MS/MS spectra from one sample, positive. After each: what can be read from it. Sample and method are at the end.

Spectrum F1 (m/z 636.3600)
89.060	21 "C4H9O2+",
95.086	21 "C7H11+",
97.103	27,
125.096	55 "C8H13O+",
189.112	59 "C9H17O4+",
213.112	24 "C11H17O4+",
227.127	100 "C12H19O4+",
245.138	19 "C12H21O5+",
413.216	26 "C21H33O8+",
431.227	31 "C21H35O9+"
Annotation?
Likely formula C30H50O13 ([M+NH4]+, ion C30H54NO13+). Estimated probability 0.95. Observed at 4.6 min.

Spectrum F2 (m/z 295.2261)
81.070	13 "C6H9+",
93.070	9 "C7H9+",
95.086	12 "C7H11+",
107.086	11 "C8H11+",
109.101	10 "C8H13+",
121.101	7 "C9H13+",
125.096	8 "C8H13O+",
133.065	100 "C9H9O+",
151.112	7 "C10H15O+",
277.216	17 "C18H29O2+ (H2O lost)"
Annotation?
Likely formula C18H30O3 ([M+H]+, ion C18H31O3+). Estimated probability 0.91. Observed at 4.8 min.

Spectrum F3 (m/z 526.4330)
85.102	29 "C6H13+",
87.044	6 "C4H7O2+",
89.060	100,
103.039	7 "C4H7O3+",
117.091	6 "C6H13O2+",
133.086	74,
177.112	22,
327.201	17 "C14H31O8+",
509.405	19 "C27H57O8+ (NH3 lost)",
510.408	7
What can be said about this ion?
Likely formula C27H56O8 ([M+NH4]+, ion C27H60NO8+). Class: Organooxygen compounds. Estimated probability 0.94. Observed at 5.5 min.
Chance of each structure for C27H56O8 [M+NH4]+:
CCCCCCCCCCCCCOCCOCCOCCOCCOCCOCCOCCO: 0.19
CCCCCCCCCCCC(C)OCCOCCOCCOCCOCCOCCOCCO (in silico): 0.10
other: 0.71

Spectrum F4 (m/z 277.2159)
79.055	54 "C6H7+",
81.070	47 "C6H9+",
93.070	100 "C7H9+",
95.086	44 "C7H11+",
107.086	68 "C8H11+",
121.101	75 "C9H13+",
133.101	28 "C10H13+",
135.117	89 "C10H15+",
149.132	37 "C11H17+",
277.216	98 "C18H29O2+ precursor"
Best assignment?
Composition C18H29O2+; not identified further. Estimated probability 1.00. Observed at 5.1 min.

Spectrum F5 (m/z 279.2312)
81.070	94 "C6H9+",
95.086	100 "C7H11+",
109.101	41 "C8H13+",
123.117	25 "C9H15+",
137.132	18 "C10H17+",
167.085	18,
195.080	18,
223.075	34,
251.070	21,
279.231	34 "C18H31O2+ precursor"
Which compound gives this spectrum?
Composition C18H31O2+; not identified further. Estimated probability 1.00. Observed at 5.2 min.

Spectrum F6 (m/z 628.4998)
85.102	19 "C6H13+",
87.045	16 "C4H7O2+",
89.060	100 "C4H9O2+",
97.102	7 "C7H13+",
117.091	10 "C6H13O2+",
133.086	59 "C6H13O3+",
177.112	21 "C8H17O4+",
284.266	6,
285.278	7 "C18H37O2+",
611.473	7 "C32H67O10+ (NH3 lost)"
Which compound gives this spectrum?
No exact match. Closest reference: Polidocanol, CCCCCCCCCCCCOCCOCCOCCOCCOCCOCCOCCOCCOCCO ([M+NH4]+ 600.4681), shifted by +28.0313 (+C2H4). So [M+NH4]+ of C32H66O10. The formula is firmer than the structure. Observed at 5.9 min.

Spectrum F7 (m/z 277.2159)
81.070	39 "C6H9+",
93.070	42 "C7H9+",
95.086	33 "C7H11+",
105.070	20 "C8H9+",
107.086	34 "C8H11+",
109.101	24 "C8H13+",
121.101	25 "C9H13+",
135.117	33 "C10H15+",
149.132	23 "C11H17+",
277.216	100 "C18H29O2+ precursor"
Best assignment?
Composition C18H29O2+; not identified further. May be an in-source fragment. Estimated probability 1.00. Observed at 4.9 min.

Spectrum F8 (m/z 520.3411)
86.097	10 "C5H12N+",
104.107	10 "C5H14NO+",
125.000	5 "C2H6O4P+",
149.060	4 "C9H9O2+",
184.073	100 "C5H15NO4P+",
185.077	6
Annotation?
[M+H]+ of LPC 18:2, C26H50NO7P (rule-based lipid annotation). Observed at 5.1 min.

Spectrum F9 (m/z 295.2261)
81.070	42 "C6H9+",
93.070	47 "C7H9+",
95.086	33 "C7H11+",
99.081	40 "C6H11O+",
107.086	36 "C8H11+",
121.101	29 "C9H13+",
135.117	32 "C10H15+",
151.111	57 "C10H15O+",
179.143	57 "C12H19O+",
277.216	100 "C18H29O2+ (H2O lost)"
What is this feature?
Composition C18H31O3+; not identified further. Estimated probability 1.00. Observed at 5.3 min.

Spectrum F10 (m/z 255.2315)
81.070	87 "C6H9+",
83.086	100 "C6H11+",
95.086	82 "C7H11+",
97.102	79 "C7H13+",
107.086	53 "C8H11+",
109.101	57 "C8H13+",
121.101	79 "C9H13+",
135.117	80 "C10H15+",
149.132	68,
219.210	77 "C16H27+ (2 H2O lost)"
Which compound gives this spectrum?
Composition C16H31O2+; not identified further. Estimated probability 1.00. Observed at 5.2 min.

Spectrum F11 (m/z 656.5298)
85.102	24 "C6H13+",
87.045	30 "C4H7O2+",
89.060	100,
97.102	10 "C7H13+",
103.039	18 "C4H7O3+",
117.091	14 "C6H13O2+",
133.086	53,
177.112	18,
576.416	18,
656.534	15 "C34H74NO10+ precursor"
Which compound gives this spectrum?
Likely formula C34H70O10 ([M+NH4]+, ion C34H74NO10+). Class: Organooxygen compounds. Estimated probability 0.91. Observed at 5.8 min.
Chance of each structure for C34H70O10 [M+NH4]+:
CCCCCCCCCCCCCCCCOCCOCCOCCOCCOCCOCCOCCOCCOCCO: 0.46
other: 0.54

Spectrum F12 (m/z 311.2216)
81.070	10 "C6H9+",
95.086	12 "C7H11+",
99.081	7 "C6H11O+",
107.086	6 "C8H11+",
109.101	6 "C8H13+",
125.096	7 "C8H13O+",
268.263	12,
275.200	8 "C18H27O2+ (2 H2O lost)",
293.211	100 "C18H29O3+ (H2O lost)",
294.214	25
Which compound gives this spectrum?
Likely formula C18H30O4 ([M+H]+, ion C18H31O4+). Estimated probability 0.71. Observed at 5.1 min.

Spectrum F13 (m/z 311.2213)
81.070	55 "C6H9+",
93.070	50 "C7H9+",
95.086	90 "C7H11+",
107.086	44 "C8H11+",
109.101	52 "C8H13+",
121.101	41 "C9H13+",
133.101	42 "C10H13+",
155.109	60,
275.200	51 "C18H27O2+ (2 H2O lost)",
293.210	100 "C18H29O3+ (H2O lost)"
What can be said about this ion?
Composition C18H31O4+; not identified further. Estimated probability 1.00. Observed at 4.7 min.

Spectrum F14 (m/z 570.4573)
85.102	16 "C6H13+",
87.044	5 "C4H7O2+",
89.060	100 "C4H9O2+",
90.063	5,
117.091	6 "C6H13O2+",
133.086	58 "C6H13O3+",
177.112	19 "C8H17O4+",
271.262	6 "C17H35O2+",
371.227	8 "C16H35O9+",
553.430	9 "C29H61O9+ (NH3 lost)"
What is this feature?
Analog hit: Polidocanol | CCCCCCCCCCCCOCCOCCOCCOCCOCCOCCOCCOCCOCCO | [M+NH4]+ | delta -30.0106 | -CH2O. That gives C29H60O9 ([M+NH4]+). The link is tentative. Observed at 5.7 min.

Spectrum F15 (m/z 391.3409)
85.102	17 "C6H13+",
89.060	100,
90.063	5,
107.071	6 "C4H11O3+",
133.086	39,
149.023	9,
151.096	6 "C6H15O4+",
177.112	7,
195.122	23 "C8H19O5+",
391.341	6 "C22H47O5+ precursor"
What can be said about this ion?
Composition C22H47O5+; not identified further. Estimated probability 1.00. Observed at 5.8 min.

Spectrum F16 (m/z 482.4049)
85.102	16 "C6H13+",
87.044	4 "C4H7O2+",
89.060	100,
90.063	5,
133.086	61,
177.112	19,
271.263	5,
283.175	22 "C12H27O7+",
465.378	19 "C25H53O7+ (NH3 lost)",
466.382	7
Best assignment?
Likely formula C25H52O7 ([M+NH4]+, ion C25H56NO7+). Estimated probability 1.00. Observed at 5.7 min.
Chance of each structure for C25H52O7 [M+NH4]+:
CCCCCCCCCCCCCOCCOCCOCCOCCOCCOCCO: 0.30
CC(C)CCCCCCCCCCOCCOCCOCCOCCOCCOCCO: 0.12
other: 0.58

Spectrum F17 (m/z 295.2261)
81.070	79 "C6H9+",
93.070	36 "C7H9+",
95.086	86 "C7H11+",
107.086	34 "C8H11+",
109.101	61 "C8H13+",
121.101	33 "C9H13+",
169.122	49 "C10H17O2+",
183.138	100 "C11H19O2+",
277.216	81 "C18H29O2+ (H2O lost)",
279.231	66
Which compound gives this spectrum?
Likely formula C18H30O3 ([M+H]+, ion C18H31O3+). Estimated probability 0.84. Observed at 5.4 min.

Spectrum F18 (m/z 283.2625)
81.070	89 "C6H9+",
83.086	100 "C6H11+",
85.102	65 "C6H13+",
95.086	98 "C7H11+",
97.102	98 "C7H13+",
109.101	70 "C8H13+",
121.101	83 "C9H13+",
135.117	91 "C10H15+",
149.132	72 "C11H17+",
247.242	73 "C18H31+ (2 H2O lost)"
Best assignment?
Composition C18H35O2+; not identified further. Estimated probability 1.00. Observed at 5.7 min.

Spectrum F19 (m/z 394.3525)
85.102	25 "C6H13+",
89.060	100,
107.071	7 "C4H11O3+",
133.086	53,
151.096	8 "C6H15O4+",
177.112	13,
195.123	72 "C8H19O5+",
196.126	8,
377.326	42 "C21H45O5+ (NH3 lost)",
378.330	13
Identity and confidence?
Likely formula C21H44O5 ([M+NH4]+, ion C21H48NO5+). Estimated probability 0.97. Observed at 5.6 min.
Chance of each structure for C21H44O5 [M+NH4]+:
2-[2-[2-(2-tridecoxyethoxy)ethoxy]ethoxy]ethanol, CCCCCCCCCCCCCOCCOCCOCCOCCO: 0.30
2-[2-[2-[2-(11-methyldodecoxy)ethoxy]ethoxy]ethoxy]ethanol, CC(C)CCCCCCCCCCOCCOCCOCCOCCO: 0.05
other: 0.65

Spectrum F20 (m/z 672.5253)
85.102	18 "C6H13+",
87.045	8 "C4H7O2+",
89.060	100 "C4H9O2+",
97.102	6 "C7H13+",
117.091	9 "C6H13O2+",
133.086	55 "C6H13O3+",
177.112	20 "C8H17O4+",
283.263	12 "C18H35O2+",
284.266	12,
285.276	7
Which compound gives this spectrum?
Likely formula C34H70O11 ([M+NH4]+, ion C34H74NO11+). Estimated probability 0.98. Observed at 5.8 min.
Chance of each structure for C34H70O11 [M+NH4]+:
CCCCCCCCCCCCCCOCCOCCOCCOCCOCCOCCOCCOCCOCCOCCO: 0.50
other: 0.50

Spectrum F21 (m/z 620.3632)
97.101	31 "C7H13+",
125.096	52 "C8H13O+",
153.091	17 "C9H13O2+",
171.101	15 "C9H15O3+",
189.112	56 "C9H17O4+",
227.127	100 "C12H19O4+",
397.221	50 "C21H33O7+",
415.232	58 "C21H35O8+",
416.235	17,
567.315	18 "C30H47O10+ (2 H2O + NH3 lost)"
What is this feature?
Tentative composition C30H54NO12+. Observed at 4.9 min.

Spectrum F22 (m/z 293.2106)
81.070	32 "C6H9+",
93.070	28 "C7H9+",
95.086	31 "C7H11+",
107.086	30 "C8H11+",
109.101	26 "C8H13+",
149.096	27 "C10H13O+",
151.112	39 "C10H15O+",
275.200	40 "C18H27O2+ (H2O lost)",
277.216	30,
293.211	100 "C18H29O3+ precursor"
Annotation?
Composition C18H29O3+; not identified further. Class: Fatty Acyls. Estimated probability 1.00. Observed at 5.2 min.

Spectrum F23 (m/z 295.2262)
81.070	56 "C6H9+",
93.070	36 "C7H9+",
95.086	65 "C7H11+",
107.086	50 "C8H11+",
109.101	36 "C8H13+",
121.101	71 "C9H13+",
123.082	38,
133.065	57 "C9H9O+",
177.164	100 "C13H21+",
277.220	32
What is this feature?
Likely formula C18H30O3 ([M+H]+, ion C18H31O3+). Estimated probability 0.94. Observed at 4.6 min.

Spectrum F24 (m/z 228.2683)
95.087	1,
109.101	1,
212.237	2 "C14H30N+ (CH4 lost)",
228.268	100 "C15H34N+ precursor"
Which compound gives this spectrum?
Composition C15H34N+; not identified further. Estimated probability 1.00. Observed at 4.9 min.

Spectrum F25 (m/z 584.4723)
85.102	16 "C6H13+",
87.044	6 "C4H7O2+",
89.060	100 "C4H9O2+",
97.101	5 "C7H13+",
117.091	7 "C6H13O2+",
133.086	53 "C6H13O3+",
177.112	18 "C8H17O4+",
285.278	7 "C18H37O2+",
371.227	5 "C16H35O9+",
567.446	8 "C30H63O9+ (NH3 lost)"
Annotation?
Composition C30H66NO9+; not identified further. Estimated probability 1.00. Observed at 6.1 min.

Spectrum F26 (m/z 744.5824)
83.086	4 "C6H11+",
85.102	16 "C6H13+",
87.044	9 "C4H7O2+",
89.060	100 "C4H9O2+",
90.063	4,
97.102	6 "C7H13+",
117.091	9 "C6H13O2+",
133.086	54 "C6H13O3+",
177.112	18 "C8H17O4+",
313.310	4 "C20H41O2+"
Annotation?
Likely formula C38H78O12 ([M+NH4]+, ion C38H82NO12+). Estimated probability 0.96. Observed at 6.0 min.
Chance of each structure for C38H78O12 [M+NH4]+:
CCCCCCCCCCCCCCCCOCCOCCOCCOCCOCCOCCOCCOCCOCCOCCOCCO: 0.44
other: 0.56

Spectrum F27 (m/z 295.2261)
81.070	57 "C6H9+",
93.070	51 "C7H9+",
95.086	51 "C7H11+",
97.101	34 "C7H13+",
107.086	38 "C8H11+",
109.101	40 "C8H13+",
121.101	33 "C9H13+",
135.117	31 "C10H15+",
277.216	100 "C18H29O2+ (H2O lost)",
295.226	43 "C18H31O3+ precursor"
What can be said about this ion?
Composition C18H31O3+; not identified further. Estimated probability 1.00. Observed at 5.0 min.

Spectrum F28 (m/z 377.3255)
85.102	29 "C6H13+",
89.060	100,
90.063	5,
107.071	8 "C4H11O3+",
133.086	46,
151.096	8 "C6H15O4+",
177.112	9,
195.123	42 "C8H19O5+",
196.126	5,
377.326	8 "C21H45O5+ precursor"
What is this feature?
Composition C21H45O5+; not identified further. Estimated probability 1.00. Observed at 5.6 min.

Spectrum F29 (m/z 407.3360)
85.102	17 "C6H13+",
89.060	100,
90.063	5,
97.102	3 "C7H13+",
133.086	45,
151.096	3 "C6H15O4+",
177.112	7,
239.149	9 "C10H23O6+",
407.335	4 "C22H47O6+ precursor"
Which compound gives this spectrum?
Tentative: Laureth-5 (C22H46O6, [M+H]+), CCCCCCCCCCCCOCCOCCOCCOCCOCCO, or a close isomer. Branching and double-bond position are not determined by this spectrum. Observed at 5.5 min.

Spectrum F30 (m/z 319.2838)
85.102	17 "C6H13+",
89.060	100,
90.063	5,
107.071	6 "C4H11O3+",
133.086	21,
151.096	31 "C6H15O4+"
What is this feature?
Level 3: C18H38O4 | [M+H]+ | Triethylene Glycol Monododecyl Ether or isomer | C(O)COCCOCCOCCCCCCCCCCCC Chain, branch and double-bond positions are not determined. Observed at 5.6 min.

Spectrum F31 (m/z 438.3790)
85.102	28 "C6H13+",
89.060	100,
133.086	74,
134.089	5,
151.096	5 "C6H15O4+",
177.112	15,
239.149	46 "C10H23O6+",
240.152	6,
421.352	32 "C23H49O6+ (NH3 lost)",
422.355	11
What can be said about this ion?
Likely formula C23H48O6 ([M+NH4]+, ion C23H52NO6+). Estimated probability 0.99. Observed at 5.6 min.
Chance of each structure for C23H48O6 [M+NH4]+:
2-[2-[2-[2-(2-tridecoxyethoxy)ethoxy]ethoxy]ethoxy]ethanol, CCCCCCCCCCCCCOCCOCCOCCOCCOCCO: 0.30
other: 0.70

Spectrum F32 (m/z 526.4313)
85.102	17 "C6H13+",
87.045	5 "C4H7O2+",
89.060	100,
90.063	5,
117.091	5 "C6H13O2+",
133.086	62,
177.112	18,
271.262	5 "C17H35O2+",
327.201	14 "C14H31O8+",
509.404	12 "C27H57O8+ (NH3 lost)"
Best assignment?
Likely formula C27H56O8 ([M+NH4]+, ion C27H60NO8+). Class: Organooxygen compounds. Estimated probability 0.95. Observed at 5.7 min.
Chance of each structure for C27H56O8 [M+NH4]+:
CCCCCCCCCCCCCOCCOCCOCCOCCOCCOCCOCCO: 0.30
CC(C)CCCCCCCCCCOCCOCCOCCOCCOCCOCCOCCO: 0.16
other: 0.54

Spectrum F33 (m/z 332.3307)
85.102	5 "C6H13+",
89.060	18,
91.055	46 "C7H7+",
92.058	4,
119.086	3 "C9H11+",
133.086	4,
151.096	7,
240.268	26 "C16H34N+ (C7H8 lost)",
241.272	6,
332.331	100 "C23H42N+ precursor"
Best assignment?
[M]+ of C23H42N: Benzyl-dimethyl-tetradecylammonium, CCCCCCCCCCCCCC[N+](C)(C)Cc1ccccc1, or an isomer much like it. Class: Benzene and substituted derivatives. Estimated probability 0.94. Observed at 5.6 min.
Chance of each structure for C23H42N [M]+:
Benzyl-dimethyl-tetradecylammonium, CCCCCCCCCCCCCC[N+](C)(C)Cc1ccccc1: 0.94
other: 0.06

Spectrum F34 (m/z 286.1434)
112.076	6 "C6H10NO+ (*C(=O)N1CCCCC1)",
115.054	3 "C9H7+",
135.044	17 "C8H7O2+",
143.049	4 "C10H7O+",
171.044	5 "C11H7O2+",
173.059	4 "C11H9O2+ (*C=CC=Cc1ccc2c(c1)OCO2)",
201.054	100 "C12H9O3+ (*C(=O)C=CC=Cc1ccc2c(c1)OCO2)",
202.058	16,
286.143	73 "C17H20NO3+ precursor"
Which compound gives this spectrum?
Level 2: Piperine | C17H19NO3 | [M+H]+ | O=C(C=CC=Cc1ccc2c(c1)OCO2)N1CCCCC1. Observed at 4.7 min.

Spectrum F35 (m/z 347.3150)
85.102	17 "C6H13+",
89.060	100,
90.063	4,
107.071	6 "C4H11O3+",
133.086	19,
151.096	35 "C6H15O4+"
Annotation?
Composition C20H43O4+; not identified further. Class: Organooxygen compounds. Estimated probability 1.00. Observed at 5.9 min.

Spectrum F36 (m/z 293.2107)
81.070	4 "C6H9+",
95.049	7 "C6H7O+",
95.086	5 "C7H11+",
99.081	6 "C6H11O+",
151.112	43 "C10H15O+",
152.115	5,
177.127	5 "C12H17O+",
275.200	6 "C18H27O2+ (H2O lost)",
277.215	5,
293.211	100 "C18H29O3+ precursor"
Identity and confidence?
Composition C18H29O3+; not identified further. Estimated probability 1.00. Observed at 5.1 min.

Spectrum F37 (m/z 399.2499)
83.086	23 "C6H11+",
98.985	14 "H4O4P+",
101.096	34 "C6H13O+",
143.010	14 "C2H8O5P+",
187.023	7,
199.073	100 "C6H16O5P+",
200.076	7,
296.294	7,
299.161	40 "C12H28O6P+",
300.165	7
Identity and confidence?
Level 3: C18H39O7P | [M+H]+ | Tri(butoxyethyl)phosphate or isomer | CCCCOCCOP(=O)(OCCOCCCC)OCCOCCCC. Observed at 5.4 min.

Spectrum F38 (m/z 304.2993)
91.055	46 "C7H7+",
92.058	4,
212.237	27 "C14H30N+ (C7H8 lost)",
213.240	5,
304.299	100 "C21H38N+ precursor"
Which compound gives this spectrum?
[M]+ of C21H38N: Benzododecinium, CCCCCCCCCCCC[N+](C)(C)Cc1ccccc1, or an isomer much like it. Class: Benzene and substituted derivatives. Estimated probability 0.96. Observed at 5.3 min.
Chance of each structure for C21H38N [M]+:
Benzododecinium, CCCCCCCCCCCC[N+](C)(C)Cc1ccccc1: 0.96
other: 0.04

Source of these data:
Listed for the study as a whole: Homo sapiens, environmental samples
Mass spectrometer: Orbitrap (Q-Exactive)
Preparation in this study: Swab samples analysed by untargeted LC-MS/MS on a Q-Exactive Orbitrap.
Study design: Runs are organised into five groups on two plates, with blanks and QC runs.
Sample metadata: material: swab
